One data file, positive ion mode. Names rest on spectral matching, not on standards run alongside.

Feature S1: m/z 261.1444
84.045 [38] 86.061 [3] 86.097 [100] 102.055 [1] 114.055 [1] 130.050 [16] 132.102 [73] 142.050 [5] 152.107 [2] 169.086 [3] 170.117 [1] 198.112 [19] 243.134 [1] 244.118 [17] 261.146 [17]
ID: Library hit: gamma-Glutamylleucine; C11H20N2O5; [M+H]+; CC(C)CC(NC(=O)CCC(N)C(=O)O)C(=O)O. Isomers are not excluded. Class: Carboxylic acids and derivatives. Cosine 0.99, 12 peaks. Retention time: 2.5 min.
Fragment ions: m/z 84.045 C4H6NO+ | m/z 86.061 C4H8NO+ | m/z 86.097 C5H12N+ | m/z 102.055 C4H8NO2+ | m/z 130.050 C5H8NO3+ | m/z 132.102 C6H14NO2+ | m/z 142.050 C6H8NO3+ | m/z 152.107 C9H14NO+ | m/z 169.086 C9H13O3+ | m/z 170.117 C9H16NO2+ | m/z 198.112 C10H16NO3+ | m/z 243.134 C11H19N2O4+ | m/z 244.118 C11H18NO5+ | m/z 261.146 precursor

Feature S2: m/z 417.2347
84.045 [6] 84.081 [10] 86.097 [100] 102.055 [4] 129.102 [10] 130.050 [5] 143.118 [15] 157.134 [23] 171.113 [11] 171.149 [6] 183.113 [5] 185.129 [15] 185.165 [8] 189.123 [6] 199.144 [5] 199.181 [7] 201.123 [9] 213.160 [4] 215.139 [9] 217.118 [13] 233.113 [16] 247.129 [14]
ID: Ion C18H33N4O7+, likely [M+H]+ of C18H32N4O7; structure open. Retention time: 2.6 min.
Fragment ions: m/z 84.045 C4H6NO+ | m/z 84.081 C5H10N+ | m/z 86.097 C5H12N+ | m/z 102.055 C4H8NO2+ | m/z 129.102 C6H13N2O+ | m/z 130.050 C5H8NO3+ | m/z 143.118 C7H15N2O+ | m/z 157.134 C8H17N2O+ | m/z 171.113 C8H15N2O2+ | m/z 171.149 C9H19N2O+ | m/z 183.113 C9H15N2O2+ | m/z 185.129 C9H17N2O2+ | m/z 185.165 C10H21N2O+ | m/z 189.123 C8H17N2O3+ | m/z 199.144 C10H19N2O2+ | m/z 199.181 C11H23N2O+ | m/z 201.123 C9H17N2O3+ | m/z 213.160 C11H21N2O2+ | m/z 215.139 C10H19N2O3+ | m/z 217.118 C9H17N2O4+ | m/z 233.113 C9H17N2O5+ | m/z 247.129 C10H19N2O5+

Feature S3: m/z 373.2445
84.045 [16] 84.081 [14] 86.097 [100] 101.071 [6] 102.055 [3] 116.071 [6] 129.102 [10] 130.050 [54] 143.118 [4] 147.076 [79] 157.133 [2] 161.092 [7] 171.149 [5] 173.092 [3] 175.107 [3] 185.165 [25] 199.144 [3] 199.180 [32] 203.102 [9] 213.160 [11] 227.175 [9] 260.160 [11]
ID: Ion C17H33N4O5+, likely [M+H]+ of C17H32N4O5; structure open. Retention time: 2.5 min.
Fragment ions: m/z 84.045 C4H6NO+ | m/z 84.081 C5H10N+ | m/z 86.097 C5H12N+ | m/z 101.071 C4H9N2O+ | m/z 116.071 C5H10NO2+ | m/z 129.102 C6H13N2O+ | m/z 130.050 C5H8NO3+ | m/z 147.076 C5H11N2O3+ | m/z 161.092 C6H13N2O3+ | m/z 171.149 C9H19N2O+ | m/z 185.165 C10H21N2O+ | m/z 199.180 C11H23N2O+ | m/z 203.102 C8H15N2O4+ | m/z 213.160 C11H21N2O2+ | m/z 227.175 C12H23N2O2+ | m/z 260.160 C11H22N3O4+

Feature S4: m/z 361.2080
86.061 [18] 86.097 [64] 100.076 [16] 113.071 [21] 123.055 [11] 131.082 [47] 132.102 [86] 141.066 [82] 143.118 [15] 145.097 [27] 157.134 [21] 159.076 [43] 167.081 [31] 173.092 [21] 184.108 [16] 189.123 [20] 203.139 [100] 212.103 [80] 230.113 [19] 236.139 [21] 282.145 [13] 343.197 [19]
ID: Ion C15H29N4O6+, likely [M+H]+ of C15H28N4O6; structure open. Class: Polypeptides. Retention time: 2.5 min.
Fragment ions: m/z 86.061 C4H8NO+ | m/z 86.097 C5H12N+ | m/z 100.076 C5H10NO+ | m/z 113.071 C5H9N2O+ | m/z 123.055 C6H7N2O+ | m/z 132.102 C6H14NO2+ | m/z 141.066 C6H9N2O2+ | m/z 143.118 C7H15N2O+ | m/z 157.134 C8H17N2O+ | m/z 159.076 C6H11N2O3+ | m/z 167.081 C8H11N2O2+ | m/z 173.092 C7H13N2O3+ | m/z 184.108 C8H14N3O2+ | m/z 189.123 C8H17N2O3+ | m/z 203.139 C9H19N2O3+ | m/z 212.103 C9H14N3O3+ | m/z 230.113 C9H16N3O4+ | m/z 236.139 C12H18N3O2+ | m/z 282.145 C13H20N3O4+ | m/z 343.197 C15H27N4O5+

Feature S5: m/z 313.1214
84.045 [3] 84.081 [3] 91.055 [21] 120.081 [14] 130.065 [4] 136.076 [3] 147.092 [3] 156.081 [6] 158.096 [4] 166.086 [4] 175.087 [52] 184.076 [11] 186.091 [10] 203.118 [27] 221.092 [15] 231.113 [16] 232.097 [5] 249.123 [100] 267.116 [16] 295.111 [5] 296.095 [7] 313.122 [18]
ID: Ion C14H21N2O4S+, likely [M+H]+ of C14H20N2O4S; structure open. Class: Carboxylic acids and derivatives. Retention time: 2.5 min.
Fragment ions: m/z 91.055 C7H7+ | m/z 120.081 C8H10N+ | m/z 156.081 C11H10N+ | m/z 158.096 C11H12N+ | m/z 175.087 C10H11N2O+ | m/z 184.076 C12H10NO+ | m/z 186.091 C12H12NO+ | m/z 203.118 C12H15N2O+ | m/z 221.092 C11H13N2O3+ | m/z 231.113 C13H15N2O2+ | m/z 232.097 C13H14NO3+ | m/z 249.123 C13H17N2O3+ | m/z 267.116 C13H19N2O2S+ | m/z 295.111 C14H19N2O3S+ | m/z 296.095 C14H18NO4S+ | m/z 313.122 precursor
Candidates for C14H20N2O4S [M+H]+, with the chance of each: CS(=O)CCC(N)C(=O)NC(Cc1ccccc1)C(=O)O (in silico), p=22% | not listed, p=78%

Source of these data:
Source given for the study: environmental samples
Acquired on: Q Exactive
Sample: method: positive mode; material: seawater dissolved organic matter; setting: sea foam; extract: PPL solid-phase extraction
Dataset: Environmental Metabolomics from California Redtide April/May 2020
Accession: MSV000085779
